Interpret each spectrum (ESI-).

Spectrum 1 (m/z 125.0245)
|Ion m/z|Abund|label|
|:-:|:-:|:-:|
|55.019|8.7|C3H3O-|
|63.024|2.0|C5H3-|
|68.998|4.6|C3HO2-|
|69.035|15.1|C4H5O-|
|81.035|22.1|C5H5O-|
|83.014|15.6|C4H3O2-|
|96.960|1.9||
|96.993|4.0|C4HO3-|
|97.030|6.9|C5H5O2-|
|107.063|1.0||
|125.024|100.0|precursor|
Result: Ion C6H5O3-, likely [M-H]- of C6H6O3; structure open. (p = 0.97). CE 27.5.
Structure candidates for C6H6O3 [M-H]-, most likely first: 2-hydroxy-3-methylpyran-4-one, Cc1c(O)occc1=O: 0.06; Maltol, Cc1occc(=O)c1O: 0.05; 5-hydroxy-6-methylpyran-2-one, Cc1oc(=O)ccc1O: 0.03; other: 0.86

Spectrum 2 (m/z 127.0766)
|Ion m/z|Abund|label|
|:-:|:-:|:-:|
|59.014|20.8|C2H3O2-|
|83.050|6.0|C5H7O-|
|85.029|7.3|C4H5O2-|
|93.890|5.2||
|109.066|7.1|C7H9O-|
|127.077|100.0|precursor|
Result: Ion C7H11O2-, likely [M-H]- of C7H12O2; structure open. (p = 0.90). CE 27.5.
Structure candidates for C7H12O2 [M-H]-, most likely first: delta-heptenoic acid, CC=CCCCC(=O)O: 0.37; 5-methyl-5-hexenoic acid, C=C(C)CCCC(=O)O: 0.08; other: 0.55

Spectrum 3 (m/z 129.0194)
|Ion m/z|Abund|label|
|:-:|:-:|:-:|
|55.019|28.8|C3H3O-|
|57.034|51.7|C3H5O-|
|67.019|100.0|C4H3O-|
|68.998|13.4|C3HO2-|
|69.927|20.0||
|71.014|21.2|C3H3O2-|
|73.029|7.9|C3H5O2-|
|85.029|42.3|C4H5O2-|
|88.040|19.2||
|129.019|33.8|precursor|
Result: Composition C5H5O4-; not identified further. (p = 1.00). CE 27.5.

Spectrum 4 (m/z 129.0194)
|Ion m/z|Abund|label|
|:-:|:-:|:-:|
|55.019|10.6|C3H3O-|
|57.035|47.7|C3H5O-|
|67.019|100.0|C4H3O-|
|68.998|15.8|C3HO2-|
|71.014|8.1|C3H3O2-|
|83.014|7.2|C4H3O2-|
|85.030|34.3|C4H5O2-|
|88.041|9.9||
|101.025|4.8|C4H5O3-|
|129.019|21.0|precursor|
Result: Composition C5H5O4-; not identified further. (p = 1.00). CE 27.5.

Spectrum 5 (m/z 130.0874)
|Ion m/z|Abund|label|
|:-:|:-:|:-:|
|59.014|1.4|C2H3O2-|
|66.960|0.8||
|71.014|5.2|C3H3O2-|
|73.029|15.4|C3H5O2-|
|76.058|0.7||
|78.921|0.8||
|84.082|1.3|C5H10N-|
|85.030|1.4|C4H5O2-|
|87.045|7.1|C4H7O2-|
|88.040|2.0|C3H6NO2-|
|110.891|0.8||
|130.087|100.0|precursor|
Result: Composition C6H12NO2-; not identified further. Class: Carboxylic acids and derivatives. (p = 1.00). CE 27.5.
